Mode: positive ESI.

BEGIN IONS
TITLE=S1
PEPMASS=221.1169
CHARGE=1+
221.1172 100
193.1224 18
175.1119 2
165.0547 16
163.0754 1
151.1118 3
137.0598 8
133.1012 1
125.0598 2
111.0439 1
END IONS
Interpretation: Ion formula C13H17O3+; adduct and structure open. tR 4.7 min.
Peak formulas, by exact mass: 125.0598 C7H9O2+ (loss of C6H8O); 133.1012 C10H13+ (loss of C3H4O3); 137.0598 C8H9O2+ (loss of C5H8O); 151.1118 C10H15O+ (loss of C3H2O2); 165.0547 C9H9O3+ (loss of C4H8); 175.1119 C12H15O+ (loss of CH2O2); 193.1224 C12H17O2+ (loss of CO); 221.1172 C13H17O3+ (precursor)

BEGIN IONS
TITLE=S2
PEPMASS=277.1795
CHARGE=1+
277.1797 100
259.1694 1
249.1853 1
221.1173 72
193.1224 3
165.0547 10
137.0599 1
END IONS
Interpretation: Ion formula C17H25O3+; adduct and structure open. tR 4.7 min.
Peak formulas, by exact mass: 165.0547 C9H9O3+ (loss of C8H16); 193.1224 C12H17O2+ (loss of C5H8O); 221.1173 C13H17O3+ (loss of C4H8); 277.1797 C17H25O3+ (precursor)

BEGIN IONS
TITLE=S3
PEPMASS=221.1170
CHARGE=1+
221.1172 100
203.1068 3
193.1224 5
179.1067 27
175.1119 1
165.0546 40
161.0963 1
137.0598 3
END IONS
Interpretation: Ion formula C13H17O3+; adduct and structure open. tR 4.9 min.
Peak formulas, by exact mass: 137.0598 C8H9O2+ (loss of C5H8O); 165.0546 C9H9O3+ (loss of C4H8); 179.1067 C11H15O2+ (loss of C2H2O); 193.1224 C12H17O2+ (loss of CO); 203.1068 C13H15O2+ (loss of H2O); 221.1172 C13H17O3+ (precursor)

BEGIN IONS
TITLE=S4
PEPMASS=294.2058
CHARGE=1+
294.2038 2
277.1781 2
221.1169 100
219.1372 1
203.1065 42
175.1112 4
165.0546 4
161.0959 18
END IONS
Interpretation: Ion formula C17H28NO3+; adduct and structure open. Class: Benzene and substituted derivatives. tR 4.9 min.
Peak formulas, by exact mass: 161.0959 C11H13O+ (loss of C6H15NO2); 165.0546 C9H9O3+ (loss of C8H19N); 221.1169 C13H17O3+ (loss of C4H11N); 294.2038 C17H28NO3+ (precursor)

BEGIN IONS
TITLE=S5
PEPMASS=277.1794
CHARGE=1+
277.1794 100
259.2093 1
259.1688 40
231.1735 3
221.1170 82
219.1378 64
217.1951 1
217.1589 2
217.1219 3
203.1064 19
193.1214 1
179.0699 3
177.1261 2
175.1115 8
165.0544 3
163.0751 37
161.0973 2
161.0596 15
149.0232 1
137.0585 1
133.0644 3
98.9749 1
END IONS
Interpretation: Ion formula C17H25O3+; adduct and structure open. tR 5.0 min.
Peak formulas, by exact mass: 161.0596 C10H9O2+ (loss of C7H16O); 163.0751 C10H11O2+ (loss of C7H14O); 175.1115 C12H15O+ (loss of C5H10O2); 179.0699 C10H11O3+ (loss of C7H14); 203.1064 C13H15O2+ (loss of C4H10O); 219.1378 C14H19O2+ (loss of C3H6O); 221.1170 C13H17O3+ (loss of C4H8); 231.1735 C16H23O+ (loss of CH2O2); 259.1688 C17H23O2+ (loss of H2O); 277.1794 C17H25O3+ (precursor)

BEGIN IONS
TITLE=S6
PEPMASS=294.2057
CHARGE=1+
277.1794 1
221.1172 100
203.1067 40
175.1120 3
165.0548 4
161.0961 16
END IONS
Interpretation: Ion formula C17H28NO3+; adduct and structure open. Class: Benzene and substituted derivatives. tR 5.0 min.
Peak formulas, by exact mass: 161.0961 C11H13O+ (loss of C6H15NO2); 221.1172 C13H17O3+ (loss of C4H11N)

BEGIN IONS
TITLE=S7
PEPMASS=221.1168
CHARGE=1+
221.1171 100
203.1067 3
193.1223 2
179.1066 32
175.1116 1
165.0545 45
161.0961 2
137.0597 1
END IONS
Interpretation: Ion formula C13H17O3+; adduct and structure open. tR 5.1 min.
Peak formulas, by exact mass: 165.0545 C9H9O3+ (loss of C4H8); 179.1066 C11H15O2+ (loss of C2H2O); 193.1223 C12H17O2+ (loss of CO); 203.1067 C13H15O2+ (loss of H2O); 221.1171 C13H17O3+ (precursor)

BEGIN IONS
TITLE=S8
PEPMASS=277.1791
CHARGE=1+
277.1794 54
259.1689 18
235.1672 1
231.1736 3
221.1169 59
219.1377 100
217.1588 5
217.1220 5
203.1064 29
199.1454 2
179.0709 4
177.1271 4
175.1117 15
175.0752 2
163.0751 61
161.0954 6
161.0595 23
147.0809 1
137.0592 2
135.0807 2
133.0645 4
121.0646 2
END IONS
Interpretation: Ion formula C17H25O3+; adduct and structure open. tR 5.2 min.
Peak formulas, by exact mass: 161.0595 C10H9O2+ (loss of C7H16O); 161.0954 C11H13O+ (loss of C6H12O2); 163.0751 C10H11O2+ (loss of C7H14O); 175.1117 C12H15O+ (loss of C5H10O2); 177.1271 C12H17O+ (loss of C5H8O2); 203.1064 C13H15O2+ (loss of C4H10O); 217.1220 C14H17O2+ (loss of C3H8O); 217.1588 C15H21O+ (loss of C2H4O2); 219.1377 C14H19O2+ (loss of C3H6O); 221.1169 C13H17O3+ (loss of C4H8); 259.1689 C17H23O2+ (loss of H2O); 277.1794 C17H25O3+ (precursor)

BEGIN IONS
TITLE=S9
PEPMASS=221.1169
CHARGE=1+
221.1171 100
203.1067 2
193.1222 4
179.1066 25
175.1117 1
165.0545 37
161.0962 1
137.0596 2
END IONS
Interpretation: Ion formula C13H17O3+; adduct and structure open. tR 5.5 min.
Peak formulas, by exact mass: 137.0596 C8H9O2+ (loss of C5H8O); 165.0545 C9H9O3+ (loss of C4H8); 179.1066 C11H15O2+ (loss of C2H2O); 193.1222 C12H17O2+ (loss of CO); 203.1067 C13H15O2+ (loss of H2O); 221.1171 C13H17O3+ (precursor)

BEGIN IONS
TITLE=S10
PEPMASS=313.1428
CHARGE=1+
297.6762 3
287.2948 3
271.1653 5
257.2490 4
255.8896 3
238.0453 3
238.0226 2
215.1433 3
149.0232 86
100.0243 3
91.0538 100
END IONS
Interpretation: [M+H]+ of C19H20O4: Benzyl butyl phthalate, CCCCOC(=O)c1ccccc1C(=O)OCc1ccccc1, or an isomer much like it. Class: Benzene and substituted derivatives. tR 5.6 min.
Possible structures for C19H20O4 [M+H]+ (probability): Benzyl butyl phthalate, CCCCOC(=O)c1ccccc1C(=O)OCc1ccccc1 (93%); none of these (7%)
Peak formulas, by exact mass: 91.0538 C7H7+; 149.0232 C8H5O3+ (loss of C11H16O)

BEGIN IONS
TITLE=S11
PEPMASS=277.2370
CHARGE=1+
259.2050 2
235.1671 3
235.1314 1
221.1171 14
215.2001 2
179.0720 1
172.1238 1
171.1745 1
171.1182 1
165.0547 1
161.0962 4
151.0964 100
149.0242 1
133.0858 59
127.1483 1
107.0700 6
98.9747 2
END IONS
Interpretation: Ion C15H33O4+, likely [M+H]+ of C15H32O4; structure open. Class: Organooxygen compounds. tR 5.7 min.
Possible structures for C15H32O4 [M+H]+ (probability): 2-[2-(2-nonoxyethoxy)ethoxy]ethanol, CCCCCCCCCOCCOCCOCCO (38%); none of these (62%)
Peak formulas, by exact mass: 107.0700 C4H11O3+ (loss of C11H22O); 151.0964 C6H15O4+ (loss of C9H18)

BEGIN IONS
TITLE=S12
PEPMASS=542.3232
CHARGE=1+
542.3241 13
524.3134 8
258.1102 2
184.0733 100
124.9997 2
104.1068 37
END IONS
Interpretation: Level 3: LPC 20:5 | C28H48NO7P | [M+H]+. tR 5.8 min.
Peak formulas, by exact mass: 104.1068 C5H14NO+; 184.0733 C5H15NO4P+; 524.3134 C28H47NO6P+ (loss of H2O); 542.3241 C28H49NO7P+ (precursor)

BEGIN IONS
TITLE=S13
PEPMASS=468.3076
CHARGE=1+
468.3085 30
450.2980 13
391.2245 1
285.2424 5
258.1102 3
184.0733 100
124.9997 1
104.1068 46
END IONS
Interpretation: lysophosphatidylcholine; LPC 14:0; C22H46NO7P; [M+H]+. tR 6.1 min.
Peak formulas, by exact mass: 104.1068 C5H14NO+; 184.0733 C5H15NO4P+; 285.2424 C17H33O3+ (loss of C5H14NO4P); 450.2980 C22H45NO6P+ (loss of H2O); 468.3085 C22H47NO7P+ (precursor)

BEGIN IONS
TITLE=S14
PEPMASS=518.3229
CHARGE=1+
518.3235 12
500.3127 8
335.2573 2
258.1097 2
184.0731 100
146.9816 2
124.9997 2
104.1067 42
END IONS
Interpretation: Lipid: LPC 18:3 (C26H48NO7P, [M+H]+). The chain is known only by its carbons and double bonds. tR 6.2 min.
Peak formulas, by exact mass: 104.1067 C5H14NO+; 184.0731 C5H15NO4P+; 500.3127 C26H47NO6P+ (loss of H2O); 518.3235 C26H49NO7P+ (precursor)

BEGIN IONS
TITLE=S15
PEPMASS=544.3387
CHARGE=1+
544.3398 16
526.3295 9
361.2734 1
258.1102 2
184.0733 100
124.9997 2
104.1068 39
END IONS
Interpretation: LPC 20:4, C28H50NO7P, [M+H]+; lysophosphatidylcholine by its class-specific fragments. tR 6.5 min.
Peak formulas, by exact mass: 104.1068 C5H14NO+; 184.0733 C5H15NO4P+; 526.3295 C28H49NO6P+ (loss of H2O); 544.3398 C28H51NO7P+ (precursor)

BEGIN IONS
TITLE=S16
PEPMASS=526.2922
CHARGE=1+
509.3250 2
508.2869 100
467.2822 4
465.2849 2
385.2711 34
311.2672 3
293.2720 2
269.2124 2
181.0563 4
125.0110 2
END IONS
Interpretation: Lipid: LPE 22:6 (C27H44NO7P, [M+H]+). tR 6.7 min.

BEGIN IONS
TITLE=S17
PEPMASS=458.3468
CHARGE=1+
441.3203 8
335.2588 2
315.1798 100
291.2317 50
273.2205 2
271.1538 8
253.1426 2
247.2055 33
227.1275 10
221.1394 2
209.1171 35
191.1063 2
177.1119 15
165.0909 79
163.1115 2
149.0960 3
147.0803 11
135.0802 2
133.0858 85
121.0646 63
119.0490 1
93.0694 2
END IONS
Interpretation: Ion C25H48NO6+, likely [M+NH4]+ of C25H44O6; structure open. tR 6.8 min.
Possible structures for C25H44O6 [M+NH4]+ (probability): CCCCCCC(C)(C)c1ccc(OCCOCCOCCOCCOCCO)cc1 (43%); CCCCCCCCCc1ccc(OCCOCCOCCOCCOCCO)cc1 (11%); CCCCCC(C)(CC)c1ccc(OCCOCCOCCOCCOCCO)cc1 (4%); CCC(C)CCC(CC)c1ccc(OCCOCCOCCOCCOCCO)cc1 (4%); none of these (38%)
Peak formulas, by exact mass: 121.0646 C8H9O+; 147.0803 C10H11O+; 165.0909 C10H13O2+; 209.1171 C12H17O3+; 227.1275 C12H19O4+; 247.2055 C17H27O+; 271.1538 C14H23O5+ (loss of C11H25NO); 315.1798 C16H27O6+ (loss of C9H21N); 441.3203 C25H45O6+ (loss of NH3)

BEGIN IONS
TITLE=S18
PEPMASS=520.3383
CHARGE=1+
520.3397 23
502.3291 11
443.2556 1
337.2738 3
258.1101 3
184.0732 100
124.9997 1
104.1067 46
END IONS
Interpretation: [M+H]+ of LPC 18:2, C26H50NO7P (rule-based lipid annotation). The chain is known only by its carbons and double bonds. tR 6.9 min.
Peak formulas, by exact mass: 104.1067 C5H14NO+; 184.0732 C5H15NO4P+; 502.3291 C26H49NO6P+ (loss of H2O); 520.3397 C26H51NO7P+ (precursor)

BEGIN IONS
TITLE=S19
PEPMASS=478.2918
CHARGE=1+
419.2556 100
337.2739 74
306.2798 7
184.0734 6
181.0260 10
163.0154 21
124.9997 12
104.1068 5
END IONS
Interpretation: Ion formula C23H45NO7P+; adduct and structure open. Class: Glycerophospholipids. tR 7.1 min.
Peak formulas, by exact mass: 104.1068 C5H14NO+; 124.9997 C2H6O4P+; 163.0154 C5H8O4P+; 181.0260 C5H10O5P+; 184.0734 C5H15NO4P+; 306.2798 C20H36NO+ (loss of C3H9O6P); 337.2739 C21H37O3+ (loss of C2H8NO4P); 419.2556 C21H40O6P+ (loss of C2H5NO)

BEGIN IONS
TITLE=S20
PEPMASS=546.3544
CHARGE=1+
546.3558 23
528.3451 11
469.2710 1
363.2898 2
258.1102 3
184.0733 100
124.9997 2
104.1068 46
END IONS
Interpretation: Level 3: LPC 20:3 | C28H52NO7P | [M+H]+. tR 7.1 min.
Peak formulas, by exact mass: 104.1068 C5H14NO+; 184.0733 C5H15NO4P+; 528.3451 C28H51NO6P+ (loss of H2O); 546.3558 C28H53NO7P+ (precursor)

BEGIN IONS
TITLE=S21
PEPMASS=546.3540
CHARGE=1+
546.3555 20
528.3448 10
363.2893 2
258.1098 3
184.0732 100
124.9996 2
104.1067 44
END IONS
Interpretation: LPC 20:3, C28H52NO7P, [M+H]+; lysophosphatidylcholine by its class-specific fragments. tR 7.3 min.
Peak formulas, by exact mass: 104.1067 C5H14NO+; 184.0732 C5H15NO4P+; 528.3448 C28H51NO6P+ (loss of H2O); 546.3555 C28H53NO7P+ (precursor)

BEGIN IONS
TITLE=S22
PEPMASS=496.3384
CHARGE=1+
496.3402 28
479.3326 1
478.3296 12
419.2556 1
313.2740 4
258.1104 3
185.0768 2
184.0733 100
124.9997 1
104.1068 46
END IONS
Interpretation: [M+H]+ of LPC 16:0, C24H50NO7P (rule-based lipid annotation). tR 7.4 min.
Peak formulas, by exact mass: 104.1068 C5H14NO+; 184.0733 C5H15NO4P+; 313.2740 C19H37O3+ (loss of C5H14NO4P); 478.3296 C24H49NO6P+ (loss of H2O); 496.3402 C24H51NO7P+ (precursor)

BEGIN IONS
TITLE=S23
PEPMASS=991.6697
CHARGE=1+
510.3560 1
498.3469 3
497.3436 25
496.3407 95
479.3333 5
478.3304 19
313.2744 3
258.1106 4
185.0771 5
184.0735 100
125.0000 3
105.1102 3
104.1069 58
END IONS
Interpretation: Ion formula C48H101N2O14P2+; adduct and structure open. Class: Glycerophospholipids. tR 7.4 min.
Peak formulas, by exact mass: 104.1069 C5H14NO+; 184.0735 C5H15NO4P+

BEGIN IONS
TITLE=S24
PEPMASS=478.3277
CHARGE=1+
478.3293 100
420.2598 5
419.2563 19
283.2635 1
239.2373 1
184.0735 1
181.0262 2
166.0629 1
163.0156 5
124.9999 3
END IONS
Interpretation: Ion formula C24H49NO6P+; adduct and structure open. tR 7.4 min.
Peak formulas, by exact mass: 124.9999 C2H6O4P+; 163.0156 C5H8O4P+; 181.0262 C5H10O5P+; 184.0735 C5H15NO4P+; 419.2563 C21H40O6P+ (loss of C3H9N); 478.3293 C24H49NO6P+ (precursor)

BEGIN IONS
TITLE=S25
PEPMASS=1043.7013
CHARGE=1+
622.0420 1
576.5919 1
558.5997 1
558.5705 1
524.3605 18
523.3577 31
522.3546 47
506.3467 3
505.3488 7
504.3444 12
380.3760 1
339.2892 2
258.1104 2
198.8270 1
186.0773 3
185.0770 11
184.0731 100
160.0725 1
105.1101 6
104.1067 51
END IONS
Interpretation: Ion formula C52H105N2O14P2+; adduct and structure open. Class: Glycerophospholipids. tR 7.6 min.
Peak formulas, by exact mass: 104.1067 C5H14NO+; 184.0731 C5H15NO4P+; 504.3444 C26H51NO6P+; 505.3488 C25H49N2O8+

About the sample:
Organism: Homo sapiens
Study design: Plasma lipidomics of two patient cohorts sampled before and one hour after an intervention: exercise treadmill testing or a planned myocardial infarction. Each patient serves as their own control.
Extract: modified Folch chloroform/methanol
Material: plasma
Method: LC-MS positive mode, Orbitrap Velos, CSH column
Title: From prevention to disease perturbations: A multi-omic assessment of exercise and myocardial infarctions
